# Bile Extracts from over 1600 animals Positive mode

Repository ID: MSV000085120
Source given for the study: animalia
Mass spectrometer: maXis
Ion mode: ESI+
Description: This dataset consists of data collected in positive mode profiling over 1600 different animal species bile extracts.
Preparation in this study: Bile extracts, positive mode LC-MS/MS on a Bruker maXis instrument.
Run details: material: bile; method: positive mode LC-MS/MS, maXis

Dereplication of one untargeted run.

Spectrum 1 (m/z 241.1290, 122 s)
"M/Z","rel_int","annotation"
"95.0615","75","C5H7N2+ (C5H10N2O3 lost)"
"96.0702","175",""
"109.0477","76",""
"109.0770","382","C6H9N2+ (C4H8N2O3 lost)"
"110.0721","93","C5H8N3+ (C5H9NO3 lost)"
"124.0874","999","C6H10N3+ (C4H7NO3 lost)"
"125.0939","85",""
"126.1028","104","C6H12N3+ (C4H5NO3 lost)"
"136.0757","134","C8H10NO+ (C2H7N3O2 lost)"
"136.0934","130",""
"138.0818","66",""
"150.0575","132",""
"151.0545","85",""
"153.0675","326",""
"170.0937","205",""
"178.0960","128","C9H12N3O+ (CH5NO2 lost)"
"182.1027","86",""
"183.0762","96","C8H11N2O3+ (C2H6N2 lost)"
-> C10H17N4O3+; most likely C10H16N4O3 as [M+H]+. No structure assigned. Class: Peptidomimetics. (p = 0.93).
Possible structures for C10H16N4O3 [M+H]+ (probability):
- 0.06 Balenine, Cn1cnc(CC(NC(=O)CCN)C(=O)O)c1
- 0.06 Anserine, Cn1cncc1CC(NC(=O)CCN)C(=O)O
- 0.05 2-(3-aminopropanoylamino)-3-(4H-imidazol-4-yl)butanoic acid, CC(C1C=NC=N1)C(NC(=O)CCN)C(=O)O
- 0.83 not listed

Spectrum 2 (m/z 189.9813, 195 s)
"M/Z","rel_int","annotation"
"108.9844","142",""
"112.1123","53",""
"117.0604","62",""
"120.9638","105",""
"122.9961","54",""
"124.0860","59",""
"129.0478","52",""
"132.9326","49",""
"151.0251","49",""
"162.0560","54",""
"168.9565","46",""
"169.0378","86",""
"170.0296","52",""
"171.9702","53","C7H4Cl2N+ (H2O lost)"
"172.9556","999","C7H3Cl2O+ (NH3 lost)"
"173.9615","130",""
"174.9537","701",""
"189.9814","84","C7H6Cl2NO+ (precursor)"
-> Ion formula C7H6Cl2NO+; adduct and structure open. (p = 0.98)

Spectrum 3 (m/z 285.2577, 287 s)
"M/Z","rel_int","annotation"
"95.0849","404","C7H11+ (C14H22 lost)"
"105.0709","447","C8H9+ (C13H24 lost)"
"107.0864","413","C8H11+ (C13H22 lost)"
"109.1015","501","C8H13+ (C13H20 lost)"
"119.0872","280",""
"133.1009","596","C10H13+ (C11H20 lost)"
"135.1165","550","C10H15+ (C11H18 lost)"
"147.1144","407",""
"149.1335","695","C11H17+ (C10H16 lost)"
"161.1327","375","C12H17+ (C9H16 lost)"
"163.1496","254","C12H19+ (C9H14 lost)"
"175.1482","999","C13H19+ (C8H14 lost)"
"176.1515","267",""
"189.1620","994","C14H21+ (C7H12 lost)"
"203.1805","693","C15H23+ (C6H10 lost)"
"229.1933","418","C17H25+ (C4H8 lost)"
"240.2294","255",""
"285.2541","375","C21H33+ (precursor)"
-> Ion formula C21H33+; adduct and structure open. (p = 1.00).
Possible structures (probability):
- 0.30 pregnanediol, CC(O)C1CCC2C3CCC4CC(O)CCC4(C)C3CCC12C as [M+H-2H2O]+
- 0.06 C=C1CCC(=CC=C2CCCC3(C)C(C)CCC23)CC1C as [M+H]+
- 0.03 bolasterone m, CC1CC2CC(O)CCC2(C)C2CCC3(C)C(CCC3(C)O)C12 as [M+H-2H2O]+
- 0.61 not listed

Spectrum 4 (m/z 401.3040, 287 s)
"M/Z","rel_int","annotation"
"145.0973","441",""
"147.1169","444","C11H15+"
"159.1178","562","C12H15+"
"161.1338","391","C12H17+"
"171.1173","363","C13H15+"
"173.1360","483",""
"185.1326","307","C14H17+"
"199.1465","523","C15H19+"
"201.1618","395","C15H21+"
"213.1667","635",""
"215.1818","415",""
"227.1799","454","C17H23+ (C9H18O3 lost)"
"239.1799","357","C18H23+ (C8H18O3 lost)"
"253.1875","360",""
"255.2124","313","C19H27+ (C7H14O3 lost)"
"310.2271","678",""
"383.2941","999","C26H39O2+ (H2O lost)"
"384.2967","301",""
-> Ion formula C26H41O3+; adduct and structure open. Class: Steroids and steroid derivatives. (p = 1.00)

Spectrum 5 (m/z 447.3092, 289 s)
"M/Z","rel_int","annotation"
"145.1009","535","C11H13+"
"147.1180","294","C11H15+"
"159.1157","232","C12H15+"
"171.1158","310","C13H15+"
"173.1321","256","C13H17+"
"185.1366","247",""
"199.1488","269","C15H19+"
"201.1637","225","C15H21+"
"211.1482","277","C16H19+"
"213.1652","491","C16H21+"
"215.1822","252",""
"227.1810","276","C17H23+"
"239.1772","494","C18H23+"
"253.1944","280","C19H25+ (C8H18O5 lost)"
"255.2126","289","C19H27+ (C8H16O5 lost)"
"337.2506","305","C24H33O+ (C3H10O4 lost)"
"429.2983","999","C27H41O4+ (H2O lost)"
"430.3026","287",""
-> Level 3: related to the [M+H-2H2O]+ ion of Varanic acid, CC(CCC(O)C(C)C(=O)O)C1CCC2C3C(O)CC4CC(O)CCC4(C)C3CC(O)C12C, with +O (+15.9949 Da). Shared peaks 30, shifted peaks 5. That gives C27H43O5+. Suggests an extra oxygen (hydroxylated or oxidized form). The formula is firmer than the structure.

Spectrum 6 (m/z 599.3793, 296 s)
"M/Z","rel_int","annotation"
"141.0199","96",""
"163.1470","66","C12H19+"
"175.1496","70","C13H19+"
"189.1647","89","C14H21+"
"201.1652","89","C15H21+"
"213.1620","66","C16H21+"
"215.1802","110","C16H23+"
"241.1967","88","C18H25+"
"253.1971","174","C19H25+"
"255.2101","122","C19H27+"
"281.2301","84",""
"351.3019","550",""
"352.3081","153",""
"369.3149","999","C26H41O+"
"370.3188","275",""
"377.2010","65",""
"387.3188","219",""
"545.3544","72",""
-> C32H55O10+; most likely C32H54O10 as [M+H]+. No structure assigned. (p = 0.94)

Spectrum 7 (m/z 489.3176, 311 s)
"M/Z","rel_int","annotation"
"413.3021","58",""
"425.2997","402","C26H42NaO3+ (CH2O2 + H2O lost)"
"426.3015","122",""
"427.3167","641","C26H44NaO3+ (CH2O3 lost)"
"428.3185","194",""
"443.3121","205","C26H44NaO4+ (CH2O2 lost)"
"444.3203","44",""
"445.3291","145","C26H46NaO4+ (CO2 lost)"
"446.3379","44",""
"453.2959","36",""
"469.2916","418",""
"470.2959","150",""
"471.1906","46",""
"471.3076","999","C27H44NaO5+ (H2O lost)"
"472.3093","340",""
"473.3132","45",""
"487.2994","310",""
"489.3168","794","C27H46NaO6+ (precursor)"
-> C27H46NaO6+; most likely C27H46O6 as [M+Na]+. No structure assigned. Class: Steroids and steroid derivatives. (p = 0.94)

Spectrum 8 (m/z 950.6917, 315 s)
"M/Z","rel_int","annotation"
"411.2892","65","C27H39O3+"
"412.2845","56","C26H38NO3+"
"413.3037","980","C27H41O3+"
"414.3054","322",""
"415.3137","55",""
"429.3015","82","C27H41O4+"
"430.2994","47",""
"431.3145","999","C27H43O4+"
"432.3186","297",""
"449.3256","55","C27H45O5+"
"466.2989","447",""
"467.3039","114",""
"482.3463","73","C27H48NO6+"
"484.3629","843","C27H50NO6+"
"485.3643","249",""
"486.3683","56",""
"487.3055","58","C29H43O6+"
"489.3169","272",""
-> C54H96NO12+; most likely C27H46O6 as [2M+NH4]+. No structure assigned. Another ion of the same compound would help confirm this. (p = 0.90)

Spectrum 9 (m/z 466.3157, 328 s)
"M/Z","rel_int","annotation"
"107.0867","276","C8H11+"
"110.0717","389",""
"119.0832","326",""
"145.0984","343",""
"156.0751","681",""
"159.1163","383","C12H15+"
"199.1464","526","C15H19+"
"201.1591","295",""
"209.1362","388","C9H21O5+"
"211.1536","287",""
"213.1649","610","C16H21+"
"227.1437","578","C16H19O+"
"227.1819","356",""
"295.2370","284",""
"319.2424","410","C24H31+ (C2H13NO6 lost)"
"337.2528","999","C24H33O+ (C2H11NO5 lost)"
"338.2569","319",""
"412.2863","606","C26H38NO3+ (3 H2O lost)"
-> Ion formula C26H44NO6+; adduct and structure open. (p = 0.99)

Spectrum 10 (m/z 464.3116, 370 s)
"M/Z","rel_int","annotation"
"95.0849","21",""
"98.9843","39",""
"155.0116","57",""
"292.2986","999","C20H38N+ (C3H9O6P lost)"
"293.3016","217",""
"310.3096","272","C20H40NO+ (C3H7O5P lost)"
"311.3120","57",""
"390.2759","60","C20H41NO4P+ (C3H6O2 lost)"
"391.2815","20",""
"446.3004","42","C23H45NO5P+ (H2O lost)"
"464.3091","67","C23H47NO6P+ (precursor)"
-> C23H46NO6P, seen as [M+H]+: LPE O-18:2.

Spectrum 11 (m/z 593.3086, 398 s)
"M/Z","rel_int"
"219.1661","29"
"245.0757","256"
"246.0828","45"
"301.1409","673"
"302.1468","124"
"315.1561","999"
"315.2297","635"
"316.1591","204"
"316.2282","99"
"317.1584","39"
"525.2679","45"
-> No confident match or formula.

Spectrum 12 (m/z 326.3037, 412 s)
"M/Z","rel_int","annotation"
"95.0814","140",""
"96.0913","79",""
"97.0673","111",""
"97.1008","107","C7H13+"
"107.0865","138","C8H11+"
"109.1032","91",""
"111.1147","66",""
"121.1025","253","C9H13+"
"123.1099","92",""
"135.1132","173",""
"149.1333","136","C11H17+ (C9H23NO2 lost)"
"152.0612","69",""
"247.2414","185","C18H31+ (C2H9NO2 lost)"
"248.2458","67",""
"308.2930","999","C20H38NO+ (H2O lost)"
"309.2790","676","C20H37O2+ (NH3 lost)"
"310.2350","76",""
"310.2814","166",""
-> Ion formula C20H40NO2+; adduct and structure open. (p = 1.00)

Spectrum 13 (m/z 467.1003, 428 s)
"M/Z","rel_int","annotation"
"149.0236","999","C8H5O3+"
"150.0266","84",""
"167.0342","22",""
"172.9566","232","C7H3Cl2O+"
"174.9531","138",""
"190.9663","233","C7H5Cl2O2+"
"192.9632","129",""
"245.0121","187","C11H11Cl2O2+"
"246.0156","22",""
"247.0106","104",""
-> Ion formula C23H25Cl2O6+; adduct and structure open. Another ion of the same compound would help confirm this. (p = 0.96)

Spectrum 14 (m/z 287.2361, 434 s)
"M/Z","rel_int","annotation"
"105.0692","999","C8H9+ (C12H22O lost)"
"117.0674","207",""
"119.0855","223","C9H11+ (C11H20O lost)"
"129.0711","267","C10H9+ (C10H22O lost)"
"131.0871","758",""
"132.0826","105",""
"143.0868","251","C11H11+ (C9H20O lost)"
"145.0988","255",""
"147.1183","106",""
"157.1024","277","C12H13+ (C8H18O lost)"
"171.1189","215",""
"175.1136","134",""
"185.1336","207","C14H17+ (C6H14O lost)"
"199.1470","209","C15H19+ (C5H12O lost)"
"213.1624","149","C16H21+ (C4H10O lost)"
"215.1798","169","C16H23+ (C4H8O lost)"
"232.1354","144",""
"269.2212","170",""
-> Ion formula C20H31O+; adduct and structure open. (p = 1.00)

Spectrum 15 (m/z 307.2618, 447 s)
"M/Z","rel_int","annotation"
"95.0867","999","C7H11+"
"105.0678","125",""
"107.0877","243",""
"109.1010","729","C8H13+ (C12H22O2 lost)"
"121.0995","242","C9H13+ (C11H22O2 lost)"
"123.1159","289","C9H15+ (C11H20O2 lost)"
"131.0858","332","C10H11+ (C10H24O2 lost)"
"133.0978","239",""
"135.1184","165",""
"145.1036","119",""
"147.1185","184",""
"149.0941","204",""
"149.1348","144",""
"159.1135","141",""
"173.1294","113",""
"181.1225","140","C11H17O2+ (C9H18 lost)"
"187.1496","202",""
"223.1678","122","C14H23O2+ (C6H12 lost)"
-> Ion formula C20H35O2+; adduct and structure open. (p = 1.00)

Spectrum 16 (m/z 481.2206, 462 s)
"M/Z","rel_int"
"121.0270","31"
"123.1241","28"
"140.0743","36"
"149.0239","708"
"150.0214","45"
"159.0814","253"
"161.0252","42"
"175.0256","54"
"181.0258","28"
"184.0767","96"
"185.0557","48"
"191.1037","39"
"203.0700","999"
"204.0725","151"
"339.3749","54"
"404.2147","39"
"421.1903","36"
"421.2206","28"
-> Not annotated.

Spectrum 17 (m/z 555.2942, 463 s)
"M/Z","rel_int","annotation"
"149.0237","796","C8H5O3+"
"150.0244","66",""
"159.0813","248","C11H11O+"
"160.0852","40",""
"161.0205","26",""
"175.0383","25",""
"177.0920","22",""
"185.0599","74","C12H9O2+"
"203.0709","999","C12H11O3+"
"204.0740","150",""
"205.0787","23",""
"351.0857","20",""
-> Ion formula C32H43O8+; adduct and structure open. Another ion of the same compound would help confirm this. (p = 0.91)

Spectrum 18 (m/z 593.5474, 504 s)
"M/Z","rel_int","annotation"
"95.0863","120","C7H11+"
"107.0862","140","C8H11+"
"109.1011","151","C8H13+"
"111.1174","168","C8H15+"
"121.1003","343","C9H13+"
"135.1172","443","C10H15+"
"139.1117","116","C9H15O+"
"149.1340","339","C11H17+"
"163.1493","260","C12H19+"
"165.1644","127","C12H21+"
"177.1641","169","C13H21+"
"191.1813","183",""
"195.1737","109","C13H23O+"
"247.2409","999","C18H31+"
"248.2428","134",""
"265.2520","646","C18H33O+"
"266.2556","137",""
"297.2791","272","C19H37O2+"
-> Ion formula C38H73O4+; adduct and structure open. (p = 0.99)
